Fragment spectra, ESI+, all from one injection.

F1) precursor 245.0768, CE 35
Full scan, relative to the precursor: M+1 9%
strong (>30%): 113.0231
The ion is C9H13N2O6+. (p = 0.95). Retention 11.8 min.
Peaks: m/z 113.0231 C5H5O3+

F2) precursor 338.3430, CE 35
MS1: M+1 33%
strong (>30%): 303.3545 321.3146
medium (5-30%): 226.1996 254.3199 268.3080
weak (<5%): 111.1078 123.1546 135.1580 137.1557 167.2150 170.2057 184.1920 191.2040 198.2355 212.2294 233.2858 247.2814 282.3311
The ion is C22H44NO+. (p = 0.95). Retention 42.1 min.
Peaks: m/z 321.3146 C22H41O+

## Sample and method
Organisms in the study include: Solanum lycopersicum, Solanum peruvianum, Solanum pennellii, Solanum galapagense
Mass spectrometer: LTQ-FT (Thermo Fisher Scientific)
Sample: tissue: fruit; organism: Solanum galapagense; cultivar: LA1408
Project: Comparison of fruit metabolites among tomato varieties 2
